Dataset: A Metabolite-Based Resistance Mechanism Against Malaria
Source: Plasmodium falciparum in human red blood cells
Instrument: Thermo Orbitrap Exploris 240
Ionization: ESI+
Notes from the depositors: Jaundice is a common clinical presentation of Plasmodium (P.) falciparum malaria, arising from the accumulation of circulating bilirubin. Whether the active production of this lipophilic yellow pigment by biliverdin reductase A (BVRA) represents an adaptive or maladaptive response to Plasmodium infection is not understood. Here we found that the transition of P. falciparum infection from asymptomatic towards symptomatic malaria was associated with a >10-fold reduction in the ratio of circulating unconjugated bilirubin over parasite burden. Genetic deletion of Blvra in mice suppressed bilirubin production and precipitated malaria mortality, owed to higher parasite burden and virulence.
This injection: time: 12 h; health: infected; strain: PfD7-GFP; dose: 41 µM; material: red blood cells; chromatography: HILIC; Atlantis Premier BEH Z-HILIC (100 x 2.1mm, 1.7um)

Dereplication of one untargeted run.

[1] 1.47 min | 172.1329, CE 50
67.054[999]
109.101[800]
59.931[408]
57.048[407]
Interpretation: The ion is C9H18NO2+. Estimated probability 0.99.
Peak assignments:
- 67.054 = C5H7+
- 109.101 = C8H13+

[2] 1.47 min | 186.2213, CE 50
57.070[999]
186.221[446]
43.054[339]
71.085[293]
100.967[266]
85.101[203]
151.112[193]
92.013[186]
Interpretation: The ion is C12H28N+. Estimated probability 1.00.
Peak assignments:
- 43.054 = C3H7+
- 57.070 = C4H9+
- 71.085 = C5H11+
- 85.101 = C6H13+
- 186.221 = C12H28N+ precursor

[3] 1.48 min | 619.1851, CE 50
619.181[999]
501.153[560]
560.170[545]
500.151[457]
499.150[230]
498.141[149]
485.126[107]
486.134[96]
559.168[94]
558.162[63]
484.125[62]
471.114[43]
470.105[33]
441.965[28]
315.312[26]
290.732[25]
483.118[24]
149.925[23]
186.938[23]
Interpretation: Not annotated.

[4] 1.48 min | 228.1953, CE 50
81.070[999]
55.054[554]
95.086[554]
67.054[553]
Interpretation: The ion is C13H26NO2+. Estimated probability 1.00.
Peak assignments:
- 55.054 = C4H7+
- 67.054 = C5H7+
- 81.070 = C6H9+
- 95.086 = C7H11+

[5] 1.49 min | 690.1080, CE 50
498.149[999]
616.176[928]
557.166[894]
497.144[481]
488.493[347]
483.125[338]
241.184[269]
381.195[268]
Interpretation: Unassigned.

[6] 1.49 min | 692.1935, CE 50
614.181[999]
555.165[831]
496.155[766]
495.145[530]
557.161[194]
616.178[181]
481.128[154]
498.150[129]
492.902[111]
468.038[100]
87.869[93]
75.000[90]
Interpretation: Unknown.

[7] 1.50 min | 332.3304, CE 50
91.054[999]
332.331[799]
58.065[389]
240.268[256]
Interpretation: [M]+ of C23H42N: Benzyl-dimethyl-tetradecylammonium, CCCCCCCCCCCCCC[N+](C)(C)Cc1ccccc1, or an isomer much like it. Likely class: Benzene and substituted derivatives. Estimated probability 0.97.
Ranked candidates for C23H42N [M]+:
- Benzyl-dimethyl-tetradecylammonium, CCCCCCCCCCCCCC[N+](C)(C)Cc1ccccc1: 0.97
- something else: 0.03
Peak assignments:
- 58.065 = C3H8N+
- 91.054 = C7H7+
- 240.268 = C16H34N+
- 332.331 = C23H42N+ precursor

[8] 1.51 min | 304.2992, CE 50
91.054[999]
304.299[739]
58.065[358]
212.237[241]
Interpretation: [M]+ of C21H38N: Benzododecinium, CCCCCCCCCCCC[N+](C)(C)Cc1ccccc1, or an isomer much like it. Estimated probability 0.97.
Ranked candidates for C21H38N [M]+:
- Benzododecinium, CCCCCCCCCCCC[N+](C)(C)Cc1ccccc1: 0.97
- something else: 0.03
Peak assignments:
- 58.065 = C3H8N+
- 91.054 = C7H7+
- 212.237 = C14H30N+
- 304.299 = C21H38N+ precursor

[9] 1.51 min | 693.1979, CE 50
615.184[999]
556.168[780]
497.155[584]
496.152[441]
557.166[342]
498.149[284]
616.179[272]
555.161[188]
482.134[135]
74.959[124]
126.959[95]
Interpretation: Unassigned.

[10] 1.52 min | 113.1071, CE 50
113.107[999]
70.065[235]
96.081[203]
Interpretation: The ion is C6H13N2+. Estimated probability 1.00.
Ranked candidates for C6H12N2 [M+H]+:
- 2,4,5-trimethyl-2,3-dihydro-1H-imidazole, CC1=C(C)NC(C)N1: 0.06
- 5,6-dimethyl-1,2,3,6-tetrahydropyrazine, CC1=NCCNC1C: 0.06
- 1,2,3,6,7,8-hexahydro-1,4-diazocine, C1=NCCNCCC1: 0.06
- 1-[(2R)-pyrrolidin-2-yl]ethanimine, CC(=N)C1CCCN1: 0.03
- something else: 0.79
Peak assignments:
- 70.065 = C4H8N+
- 96.081 = C6H10N+
- 113.107 = C6H13N2+ precursor

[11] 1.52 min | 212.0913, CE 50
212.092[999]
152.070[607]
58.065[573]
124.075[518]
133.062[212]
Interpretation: The ion is C10H14NO4+. Estimated probability 1.00.
Peak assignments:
- 58.065 = C3H8N+
- 124.075 = C7H10NO+
- 152.070 = C8H10NO2+
- 212.092 = C10H14NO4+ precursor

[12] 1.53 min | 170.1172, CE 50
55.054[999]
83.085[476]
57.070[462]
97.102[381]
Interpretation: The ion is C9H16NO2+. Estimated probability 0.99.
Peak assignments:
- 55.054 = C4H7+
- 57.070 = C4H9+
- 83.085 = C6H11+

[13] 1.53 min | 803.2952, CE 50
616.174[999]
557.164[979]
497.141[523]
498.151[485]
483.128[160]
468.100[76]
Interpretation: Not annotated.

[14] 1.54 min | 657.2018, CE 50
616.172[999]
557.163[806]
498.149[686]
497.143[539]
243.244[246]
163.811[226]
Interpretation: No annotation.

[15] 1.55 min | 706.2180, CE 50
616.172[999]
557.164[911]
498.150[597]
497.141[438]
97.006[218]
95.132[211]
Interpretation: Unassigned.

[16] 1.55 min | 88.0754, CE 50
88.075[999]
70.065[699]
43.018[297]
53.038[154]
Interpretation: The ion is C4H10NO+. Possibly formed in the source. Estimated probability 1.00.
Peak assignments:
- 43.018 = C2H3O+
- 53.038 = C4H5+
- 70.065 = C4H8N+
- 88.075 = C4H10NO+ precursor

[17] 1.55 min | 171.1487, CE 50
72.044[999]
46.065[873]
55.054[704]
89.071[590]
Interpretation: Likely formula C9H18N2O ([M+H]+, ion C9H19N2O+). Estimated probability 0.99.
Ranked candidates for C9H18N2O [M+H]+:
- 3-Cyclohexyl-1,1-dimethylurea, CN(C)C(=O)NC1CCCCC1: 0.10
- something else: 0.90
Peak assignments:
- 46.065 = C2H8N+
- 55.054 = C4H7+
- 72.044 = C3H6NO+
- 89.071 = C3H9N2O+

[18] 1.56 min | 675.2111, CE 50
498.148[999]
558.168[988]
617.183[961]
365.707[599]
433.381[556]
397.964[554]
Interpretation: No annotation.

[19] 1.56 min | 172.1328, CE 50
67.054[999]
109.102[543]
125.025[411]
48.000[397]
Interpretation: The ion is C9H18NO2+. Estimated probability 0.99.
Peak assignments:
- 48.000 = C4+•
- 67.054 = C5H7+
- 109.102 = C8H13+

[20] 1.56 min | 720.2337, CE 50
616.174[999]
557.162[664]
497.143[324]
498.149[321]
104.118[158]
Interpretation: No confident match or formula.
